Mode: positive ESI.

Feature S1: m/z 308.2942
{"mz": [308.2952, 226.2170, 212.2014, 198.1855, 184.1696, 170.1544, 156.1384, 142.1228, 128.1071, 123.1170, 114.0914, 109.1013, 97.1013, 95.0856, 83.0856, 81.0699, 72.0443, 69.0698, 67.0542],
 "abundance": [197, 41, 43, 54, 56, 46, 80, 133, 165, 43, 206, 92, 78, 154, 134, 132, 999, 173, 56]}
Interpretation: Ion formula C20H38NO+; adduct and structure open. Estimated probability 1.00. Elutes at 31.4 min.
Peak formulas, by exact mass: 308.2952: C20H38NO+ (precursor) | 226.2170: C14H28NO+ loss of C6H10 | 212.2014: C13H26NO+ loss of C7H12 | 198.1855: C12H24NO+ loss of C8H14 | 184.1696: C11H22NO+ loss of C9H16 | 170.1544: C10H20NO+ loss of C10H18 | 156.1384: C9H18NO+ loss of C11H20 | 142.1228: C8H16NO+ loss of C12H22 | 128.1071: C7H14NO+ loss of C13H24 | 123.1170: C9H15+ loss of C11H23NO | 114.0914: C6H12NO+ loss of C14H26 | 109.1013: C8H13+ loss of C12H25NO | 97.1013: C7H13+ | 95.0856: C7H11+ | 83.0856: C6H11+ | 81.0699: C6H9+ | 72.0443: C3H6NO+ | 69.0698: C5H9+ | 67.0542: C5H7+

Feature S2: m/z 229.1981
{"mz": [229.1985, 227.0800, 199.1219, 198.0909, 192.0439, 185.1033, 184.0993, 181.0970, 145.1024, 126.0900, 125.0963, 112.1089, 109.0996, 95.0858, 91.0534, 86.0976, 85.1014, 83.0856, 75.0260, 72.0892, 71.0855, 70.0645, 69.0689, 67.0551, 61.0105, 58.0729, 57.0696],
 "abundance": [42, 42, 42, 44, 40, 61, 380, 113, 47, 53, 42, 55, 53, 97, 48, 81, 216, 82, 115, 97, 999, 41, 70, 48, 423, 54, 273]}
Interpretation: Ion formula C14H29S+; adduct and structure open. Estimated probability 0.95. Elutes at 31.5 min.
Structure candidates for C14H28S [M+H]+, most likely first: 1-ethenylsulfanyldodecane, C=CSCCCCCCCCCCCC: 0.12 | other: 0.88
Peak formulas, by exact mass: 229.1985: C14H29S+ (precursor) | 95.0858: C7H11+ loss of C7H18S | 85.1014: C6H13+ loss of C8H16S | 83.0856: C6H11+ loss of C8H18S | 75.0260: C3H7S+ loss of C11H22 | 71.0855: C5H11+ loss of C9H18S | 67.0551: C5H7+ loss of C9H22S | 61.0105: C2H5S+ loss of C12H24 | 57.0696: C4H9+ loss of C10H20S

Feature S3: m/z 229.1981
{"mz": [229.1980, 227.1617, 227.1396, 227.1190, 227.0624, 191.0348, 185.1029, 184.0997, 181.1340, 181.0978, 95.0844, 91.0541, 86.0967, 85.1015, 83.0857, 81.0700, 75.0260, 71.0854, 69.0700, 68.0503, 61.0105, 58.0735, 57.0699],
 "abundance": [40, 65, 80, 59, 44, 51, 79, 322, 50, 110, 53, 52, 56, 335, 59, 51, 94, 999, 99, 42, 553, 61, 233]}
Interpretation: Ion formula C14H29S+; adduct and structure open. Estimated probability 0.95. Elutes at 31.5 min.
Structure candidates for C14H28S [M+H]+, most likely first: 1-ethenylsulfanyldodecane, C=CSCCCCCCCCCCCC: 0.12 | other: 0.88
Peak formulas, by exact mass: 229.1980: C14H29S+ (precursor) | 85.1015: C6H13+ loss of C8H16S | 83.0857: C6H11+ loss of C8H18S | 81.0700: C6H9+ loss of C8H20S | 75.0260: C3H7S+ loss of C11H22 | 71.0854: C5H11+ loss of C9H18S | 69.0700: C5H9+ loss of C9H20S | 61.0105: C2H5S+ loss of C12H24 | 57.0699: C4H9+ loss of C10H20S

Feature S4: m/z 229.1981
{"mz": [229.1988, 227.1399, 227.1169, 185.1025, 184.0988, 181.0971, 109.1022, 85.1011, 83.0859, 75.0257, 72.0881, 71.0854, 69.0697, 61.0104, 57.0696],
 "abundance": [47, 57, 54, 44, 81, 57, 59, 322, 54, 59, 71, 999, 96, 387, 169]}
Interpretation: Ion formula C14H29S+; adduct and structure open. Estimated probability 0.95. Elutes at 31.5 min.
Structure candidates for C14H28S [M+H]+, most likely first: 1-ethenylsulfanyldodecane, C=CSCCCCCCCCCCCC: 0.12 | other: 0.88
Peak formulas, by exact mass: 229.1988: C14H29S+ (precursor) | 109.1022: C8H13+ loss of C6H16S | 85.1011: C6H13+ loss of C8H16S | 83.0859: C6H11+ loss of C8H18S | 75.0257: C3H7S+ loss of C11H22 | 71.0854: C5H11+ loss of C9H18S | 69.0697: C5H9+ loss of C9H20S | 61.0104: C2H5S+ loss of C12H24 | 57.0696: C4H9+ loss of C10H20S

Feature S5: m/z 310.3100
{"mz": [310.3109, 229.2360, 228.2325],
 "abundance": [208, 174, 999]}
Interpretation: Ion C20H40NO+, likely [M+H]+ of C20H39NO; structure open. Estimated probability 0.92. Elutes at 31.7 min.
Structure candidates for C20H39NO [M+H]+, most likely first: N-cyclohexyltetradecanamide, CCCCCCCCCCCCCC(=O)NC1CCCCC1: 0.46 | other: 0.54
Peak formulas, by exact mass: 310.3109: C20H40NO+ (precursor) | 228.2325: C14H30NO+ loss of C6H10

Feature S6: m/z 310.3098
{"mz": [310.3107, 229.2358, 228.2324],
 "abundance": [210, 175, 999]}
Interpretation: Ion C20H40NO+, likely [M+H]+ of C20H39NO; structure open. Estimated probability 0.92. Elutes at 31.7 min.
Structure candidates for C20H39NO [M+H]+, most likely first: N-cyclohexyltetradecanamide, CCCCCCCCCCCCCC(=O)NC1CCCCC1: 0.46 | other: 0.54
Peak formulas, by exact mass: 310.3107: C20H40NO+ (precursor) | 228.2324: C14H30NO+ loss of C6H10

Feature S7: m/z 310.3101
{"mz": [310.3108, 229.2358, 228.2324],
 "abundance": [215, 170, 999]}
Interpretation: Ion C20H40NO+, likely [M+H]+ of C20H39NO; structure open. Estimated probability 0.92. Elutes at 31.8 min.
Structure candidates for C20H39NO [M+H]+, most likely first: N-cyclohexyltetradecanamide, CCCCCCCCCCCCCC(=O)NC1CCCCC1: 0.46 | other: 0.54
Peak formulas, by exact mass: 310.3108: C20H40NO+ (precursor) | 228.2324: C14H30NO+ loss of C6H10

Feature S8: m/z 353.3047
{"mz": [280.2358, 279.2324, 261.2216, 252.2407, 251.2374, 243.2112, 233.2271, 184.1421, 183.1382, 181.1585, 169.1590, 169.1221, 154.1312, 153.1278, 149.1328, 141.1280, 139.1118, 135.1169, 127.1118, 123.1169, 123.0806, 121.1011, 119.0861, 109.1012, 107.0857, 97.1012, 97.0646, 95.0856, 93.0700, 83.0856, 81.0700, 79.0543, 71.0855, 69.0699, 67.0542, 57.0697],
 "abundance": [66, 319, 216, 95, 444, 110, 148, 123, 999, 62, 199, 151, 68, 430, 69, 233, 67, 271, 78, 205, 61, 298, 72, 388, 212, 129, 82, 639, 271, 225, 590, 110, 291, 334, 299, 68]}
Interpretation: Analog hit: 8-hydroxy-8-(3-octyloxiran-2-yl)octanoic acid | CCCCCCCCC1OC1C(O)CCCCCCC(=O)O | [M+H-H2O]+ | delta +56.0626 | +C4H8. Ion formula C22H41O3+. Probably C4H8 more (longer chain); the site is not known. The formula is firmer than the structure. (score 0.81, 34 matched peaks). Elutes at 32.5 min.
Peak formulas, by exact mass: 279.2324: C18H31O2+ loss of C4H10O | 251.2374: C17H31O+ loss of C5H10O2 | 233.2271: C17H29+ loss of C5H12O3 | 183.1382: C11H19O2+ loss of C11H22O | 181.1585: C12H21O+ loss of C10H20O2 | 153.1278: C10H17O+ | 149.1328: C11H17+ | 141.1280: C9H17O+ | 135.1169: C10H15+ | 123.1169: C9H15+ | 123.0806: C8H11O+ | 121.1011: C9H13+ | 119.0861: C9H11+ | 109.1012: C8H13+ | 107.0857: C8H11+ | 97.1012: C7H13+ | 97.0646: C6H9O+ | 95.0856: C7H11+ | 93.0700: C7H9+ | 83.0856: C6H11+ | 81.0700: C6H9+ | 79.0543: C6H7+ | 71.0855: C5H11+ | 69.0699: C5H9+ | 67.0542: C5H7+ | 57.0697: C4H9+

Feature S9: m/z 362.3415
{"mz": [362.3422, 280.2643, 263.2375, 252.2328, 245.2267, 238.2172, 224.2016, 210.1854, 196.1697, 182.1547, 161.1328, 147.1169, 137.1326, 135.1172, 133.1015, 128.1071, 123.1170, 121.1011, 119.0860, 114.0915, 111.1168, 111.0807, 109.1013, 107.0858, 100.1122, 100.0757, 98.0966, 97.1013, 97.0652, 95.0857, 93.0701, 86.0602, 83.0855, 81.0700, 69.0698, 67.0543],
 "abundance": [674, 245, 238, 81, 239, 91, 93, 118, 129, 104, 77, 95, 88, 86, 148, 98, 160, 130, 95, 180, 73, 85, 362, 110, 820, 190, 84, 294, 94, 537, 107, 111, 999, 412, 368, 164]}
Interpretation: Ion formula C24H44NO+; adduct and structure open. Estimated probability 1.00. Elutes at 32.7 min.
Peak formulas, by exact mass: 362.3422: C24H44NO+ (precursor) | 280.2643: C18H34NO+ loss of C6H10 | 263.2375: C18H31O+ loss of C6H13N | 252.2328: C16H30NO+ loss of C8H14 | 245.2267: C18H29+ loss of C6H15NO | 238.2172: C15H28NO+ loss of C9H16 | 224.2016: C14H26NO+ loss of C10H18 | 210.1854: C13H24NO+ loss of C11H20 | 196.1697: C12H22NO+ loss of C12H22 | 182.1547: C11H20NO+ loss of C13H24 | 161.1328: C12H17+ | 147.1169: C11H15+ | 137.1326: C10H17+ | 135.1172: C10H15+ | 133.1015: C10H13+ | 128.1071: C7H14NO+ | 123.1170: C9H15+ | 121.1011: C9H13+ | 119.0860: C9H11+ | 114.0915: C6H12NO+ | 111.1168: C8H15+ | 111.0807: C7H11O+ | 109.1013: C8H13+ | 107.0858: C8H11+ | 100.1122: C6H14N+ | 100.0757: C5H10NO+ | 98.0966: C6H12N+ | 97.1013: C7H13+ | 97.0652: C6H9O+ | 95.0857: C7H11+ | 93.0701: C7H9+ | 86.0602: C4H8NO+ | 83.0855: C6H11+ | 81.0700: C6H9+ | 69.0698: C5H9+ | 67.0543: C5H7+

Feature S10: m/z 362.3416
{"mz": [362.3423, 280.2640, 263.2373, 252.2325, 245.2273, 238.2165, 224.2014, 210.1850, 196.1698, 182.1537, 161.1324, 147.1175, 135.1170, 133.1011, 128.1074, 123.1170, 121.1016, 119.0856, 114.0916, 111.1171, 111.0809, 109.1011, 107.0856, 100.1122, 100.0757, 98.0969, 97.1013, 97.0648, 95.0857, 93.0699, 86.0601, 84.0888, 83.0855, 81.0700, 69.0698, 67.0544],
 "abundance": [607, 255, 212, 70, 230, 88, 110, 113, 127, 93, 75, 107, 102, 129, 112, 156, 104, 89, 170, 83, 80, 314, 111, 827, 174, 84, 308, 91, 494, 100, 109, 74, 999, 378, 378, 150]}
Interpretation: Ion formula C24H44NO+; adduct and structure open. Estimated probability 1.00. Elutes at 32.8 min.
Peak formulas, by exact mass: 362.3423: C24H44NO+ (precursor) | 280.2640: C18H34NO+ loss of C6H10 | 263.2373: C18H31O+ loss of C6H13N | 252.2325: C16H30NO+ loss of C8H14 | 245.2273: C18H29+ loss of C6H15NO | 238.2165: C15H28NO+ loss of C9H16 | 224.2014: C14H26NO+ loss of C10H18 | 210.1850: C13H24NO+ loss of C11H20 | 196.1698: C12H22NO+ loss of C12H22 | 182.1537: C11H20NO+ loss of C13H24 | 161.1324: C12H17+ | 147.1175: C11H15+ | 135.1170: C10H15+ | 133.1011: C10H13+ | 128.1074: C7H14NO+ | 123.1170: C9H15+ | 121.1016: C9H13+ | 119.0856: C9H11+ | 114.0916: C6H12NO+ | 111.1171: C8H15+ | 111.0809: C7H11O+ | 109.1011: C8H13+ | 107.0856: C8H11+ | 100.1122: C6H14N+ | 100.0757: C5H10NO+ | 98.0969: C6H12N+ | 97.1013: C7H13+ | 97.0648: C6H9O+ | 95.0857: C7H11+ | 93.0699: C7H9+ | 86.0601: C4H8NO+ | 83.0855: C6H11+ | 81.0700: C6H9+ | 69.0698: C5H9+ | 67.0544: C5H7+

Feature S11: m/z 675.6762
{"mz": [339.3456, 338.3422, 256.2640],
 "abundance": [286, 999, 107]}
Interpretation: Ion formula C44H87N2O2+; adduct and structure open. Estimated probability 0.96. Elutes at 34.4 min.
Peak formulas, by exact mass: 338.3422: C22H44NO+ | 256.2640: C16H34NO+

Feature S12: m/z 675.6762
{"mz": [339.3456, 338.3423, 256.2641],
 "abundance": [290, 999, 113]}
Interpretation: Ion formula C44H87N2O2+; adduct and structure open. Estimated probability 0.96. Elutes at 34.5 min.
Peak formulas, by exact mass: 338.3423: C22H44NO+ | 256.2641: C16H34NO+

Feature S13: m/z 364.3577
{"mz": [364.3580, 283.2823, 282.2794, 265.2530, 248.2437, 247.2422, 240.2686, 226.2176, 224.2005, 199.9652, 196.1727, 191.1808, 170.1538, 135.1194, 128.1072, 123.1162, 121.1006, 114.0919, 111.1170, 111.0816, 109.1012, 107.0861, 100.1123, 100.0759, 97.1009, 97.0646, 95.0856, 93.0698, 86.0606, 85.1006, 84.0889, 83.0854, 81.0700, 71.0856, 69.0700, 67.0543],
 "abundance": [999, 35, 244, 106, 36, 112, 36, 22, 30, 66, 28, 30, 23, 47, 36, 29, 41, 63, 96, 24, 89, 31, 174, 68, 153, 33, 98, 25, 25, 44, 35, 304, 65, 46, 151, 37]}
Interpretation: Tentative composition C24H46NO+. Estimated probability 0.56. Elutes at 34.7 min.
Peak formulas, by exact mass: 364.3580: C24H46NO+ (precursor) | 282.2794: C18H36NO+ loss of C6H10 | 265.2530: C18H33O+ loss of C6H13N | 247.2422: C18H31+ loss of C6H15NO | 240.2686: C16H34N+ loss of C8H12O | 226.2176: C14H28NO+ loss of C10H18 | 224.2005: C14H26NO+ loss of C10H20 | 191.1808: C14H23+ loss of C10H23NO | 170.1538: C10H20NO+ loss of C14H26 | 128.1072: C7H14NO+ | 123.1162: C9H15+ | 121.1006: C9H13+ | 114.0919: C6H12NO+ | 111.1170: C8H15+ | 111.0816: C7H11O+ | 109.1012: C8H13+ | 107.0861: C8H11+ | 100.1123: C6H14N+ | 100.0759: C5H10NO+ | 97.1009: C7H13+ | 97.0646: C6H9O+ | 95.0856: C7H11+ | 93.0698: C7H9+ | 86.0606: C4H8NO+ | 85.1006: C6H13+ | 83.0854: C6H11+ | 81.0700: C6H9+ | 71.0856: C5H11+ | 69.0700: C5H9+ | 67.0543: C5H7+

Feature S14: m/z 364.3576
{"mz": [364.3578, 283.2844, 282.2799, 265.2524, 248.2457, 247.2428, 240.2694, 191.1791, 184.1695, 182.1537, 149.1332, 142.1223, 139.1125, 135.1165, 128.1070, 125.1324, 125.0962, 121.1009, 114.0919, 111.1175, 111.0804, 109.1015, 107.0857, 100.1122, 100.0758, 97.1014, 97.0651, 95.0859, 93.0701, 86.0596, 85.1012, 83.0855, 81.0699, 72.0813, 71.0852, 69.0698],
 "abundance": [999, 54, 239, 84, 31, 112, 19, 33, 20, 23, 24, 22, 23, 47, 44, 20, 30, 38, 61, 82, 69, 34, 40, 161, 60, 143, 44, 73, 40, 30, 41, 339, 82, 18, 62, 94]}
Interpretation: Tentative composition C24H46NO+. Estimated probability 0.56. Elutes at 34.7 min.
Peak formulas, by exact mass: 364.3578: C24H46NO+ (precursor) | 282.2799: C18H36NO+ loss of C6H10 | 265.2524: C18H33O+ loss of C6H13N | 247.2428: C18H31+ loss of C6H15NO | 240.2694: C16H34N+ loss of C8H12O | 191.1791: C14H23+ loss of C10H23NO | 184.1695: C11H22NO+ loss of C13H24 | 182.1537: C11H20NO+ loss of C13H26 | 149.1332: C11H17+ | 142.1223: C8H16NO+ | 139.1125: C9H15O+ | 135.1165: C10H15+ | 128.1070: C7H14NO+ | 125.1324: C9H17+ | 125.0962: C8H13O+ | 121.1009: C9H13+ | 114.0919: C6H12NO+ | 111.1175: C8H15+ | 111.0804: C7H11O+ | 109.1015: C8H13+ | 107.0857: C8H11+ | 100.1122: C6H14N+ | 100.0758: C5H10NO+ | 97.1014: C7H13+ | 97.0651: C6H9O+ | 95.0859: C7H11+ | 93.0701: C7H9+ | 86.0596: C4H8NO+ | 85.1012: C6H13+ | 83.0855: C6H11+ | 81.0699: C6H9+ | 72.0813: C4H10N+ | 71.0852: C5H11+ | 69.0698: C5H9+

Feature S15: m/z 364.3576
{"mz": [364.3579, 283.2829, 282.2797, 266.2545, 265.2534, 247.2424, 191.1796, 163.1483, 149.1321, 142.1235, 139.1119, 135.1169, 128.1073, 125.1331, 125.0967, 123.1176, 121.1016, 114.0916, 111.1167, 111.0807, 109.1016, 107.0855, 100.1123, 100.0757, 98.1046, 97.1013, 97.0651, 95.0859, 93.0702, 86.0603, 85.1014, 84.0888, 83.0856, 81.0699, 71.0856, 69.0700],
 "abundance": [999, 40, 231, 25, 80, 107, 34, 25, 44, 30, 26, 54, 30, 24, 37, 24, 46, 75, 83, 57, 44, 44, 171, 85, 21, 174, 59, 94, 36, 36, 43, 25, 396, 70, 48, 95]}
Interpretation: Ion formula C24H46NO+; adduct and structure open. Estimated probability 0.97. Elutes at 34.7 min.
Peak formulas, by exact mass: 364.3579: C24H46NO+ (precursor) | 282.2797: C18H36NO+ loss of C6H10 | 265.2534: C18H33O+ loss of C6H13N | 247.2424: C18H31+ loss of C6H15NO | 191.1796: C14H23+ loss of C10H23NO | 163.1483: C12H19+ | 149.1321: C11H17+ | 142.1235: C8H16NO+ | 139.1119: C9H15O+ | 135.1169: C10H15+ | 128.1073: C7H14NO+ | 125.1331: C9H17+ | 125.0967: C8H13O+ | 123.1176: C9H15+ | 121.1016: C9H13+ | 114.0916: C6H12NO+ | 111.1167: C8H15+ | 111.0807: C7H11O+ | 109.1016: C8H13+ | 107.0855: C8H11+ | 100.1123: C6H14N+ | 100.0757: C5H10NO+ | 97.1013: C7H13+ | 97.0651: C6H9O+ | 95.0859: C7H11+ | 93.0702: C7H9+ | 86.0603: C4H8NO+ | 85.1014: C6H13+ | 83.0856: C6H11+ | 81.0699: C6H9+ | 71.0856: C5H11+ | 69.0700: C5H9+

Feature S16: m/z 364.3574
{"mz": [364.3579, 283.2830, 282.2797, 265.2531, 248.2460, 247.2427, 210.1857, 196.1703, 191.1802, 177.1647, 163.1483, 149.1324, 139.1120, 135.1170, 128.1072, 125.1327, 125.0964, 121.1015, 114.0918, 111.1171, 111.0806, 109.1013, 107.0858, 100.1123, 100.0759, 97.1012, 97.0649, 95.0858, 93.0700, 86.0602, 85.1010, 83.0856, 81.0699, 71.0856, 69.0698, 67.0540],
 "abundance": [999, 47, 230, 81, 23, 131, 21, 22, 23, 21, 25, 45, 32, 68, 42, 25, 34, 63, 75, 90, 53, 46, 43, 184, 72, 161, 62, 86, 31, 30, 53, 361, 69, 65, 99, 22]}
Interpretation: Ion C24H46NO+, likely [M+H]+ of C24H45NO; structure open. Estimated probability 0.85. Elutes at 34.8 min.
Peak formulas, by exact mass: 364.3579: C24H46NO+ (precursor) | 282.2797: C18H36NO+ loss of C6H10 | 265.2531: C18H33O+ loss of C6H13N | 247.2427: C18H31+ loss of C6H15NO | 210.1857: C13H24NO+ loss of C11H22 | 196.1703: C12H22NO+ loss of C12H24 | 191.1802: C14H23+ loss of C10H23NO | 177.1647: C13H21+ loss of C11H25NO | 163.1483: C12H19+ | 149.1324: C11H17+ | 139.1120: C9H15O+ | 135.1170: C10H15+ | 128.1072: C7H14NO+ | 125.1327: C9H17+ | 125.0964: C8H13O+ | 121.1015: C9H13+ | 114.0918: C6H12NO+ | 111.1171: C8H15+ | 111.0806: C7H11O+ | 109.1013: C8H13+ | 107.0858: C8H11+ | 100.1123: C6H14N+ | 100.0759: C5H10NO+ | 97.1012: C7H13+ | 97.0649: C6H9O+ | 95.0858: C7H11+ | 93.0700: C7H9+ | 86.0602: C4H8NO+ | 85.1010: C6H13+ | 83.0856: C6H11+ | 81.0699: C6H9+ | 71.0856: C5H11+ | 69.0698: C5H9+ | 67.0540: C5H7+

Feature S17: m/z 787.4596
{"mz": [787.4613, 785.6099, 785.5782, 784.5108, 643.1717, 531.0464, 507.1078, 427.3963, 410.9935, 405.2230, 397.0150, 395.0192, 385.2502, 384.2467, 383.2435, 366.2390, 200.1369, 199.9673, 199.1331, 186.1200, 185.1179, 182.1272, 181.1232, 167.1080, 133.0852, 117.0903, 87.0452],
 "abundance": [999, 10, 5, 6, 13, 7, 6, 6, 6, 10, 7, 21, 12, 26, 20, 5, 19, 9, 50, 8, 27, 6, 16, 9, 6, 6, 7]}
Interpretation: Dinactin, CCC1CC2CCC(O2)C(C)C(=O)OC(CC)CC2CCC(O2)C(C)C(=O)OC(C)CC2CCC(O2)C(C)C(=O)OC(C)CC2CCC(O2)C(C)C(=O)O1 or a close isomer (C42H68O12, [M+Na]+). Class: Macrolides and analogues. Estimated probability 0.91. Elutes at 35.4 min.
Structure candidates for C42H68O12 [M+Na]+, most likely first: Dinactin, CCC1CC2CCC(O2)C(C)C(=O)OC(C)CC2CCC(O2)C(C)C(=O)OC(CC)CC2CCC(O2)C(C)C(=O)OC(C)CC2CCC(O2)C(C)C(=O)O1: 0.53 | other: 0.47
Peak formulas, by exact mass: 787.4613: C42H68NaO12+ (precursor) | 427.3963: C30H51O+ | 405.2230: C30H29O+ | 384.2467: C28H32O+• | 383.2435: C21H35O6+ | 199.1331: C11H19O3+ | 185.1179: C10H17O3+ | 181.1232: C11H17O2+ | 117.0903: C6H13O2+ | 87.0452: C4H7O2+

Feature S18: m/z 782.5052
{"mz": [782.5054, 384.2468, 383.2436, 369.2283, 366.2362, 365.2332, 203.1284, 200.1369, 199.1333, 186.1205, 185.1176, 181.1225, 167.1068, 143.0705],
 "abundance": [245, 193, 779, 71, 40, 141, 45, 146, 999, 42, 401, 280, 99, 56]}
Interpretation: Ion formula C42H72NO12+; adduct and structure open. Estimated probability 1.00. Elutes at 35.4 min.
Peak formulas, by exact mass: 782.5054: C42H72NO12+ (precursor) | 383.2436: C21H35O6+ | 369.2283: C20H33O6+ | 365.2332: C21H33O5+ | 203.1284: C10H19O4+ | 199.1333: C11H19O3+ | 185.1176: C10H17O3+ | 181.1225: C11H17O2+ | 167.1068: C10H15O2+ | 143.0705: C7H11O3+

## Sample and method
Acquired on: maXis
Preparation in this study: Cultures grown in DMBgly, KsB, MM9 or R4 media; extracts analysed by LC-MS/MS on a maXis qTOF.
Run type: medium control
Medium: KsB
Title: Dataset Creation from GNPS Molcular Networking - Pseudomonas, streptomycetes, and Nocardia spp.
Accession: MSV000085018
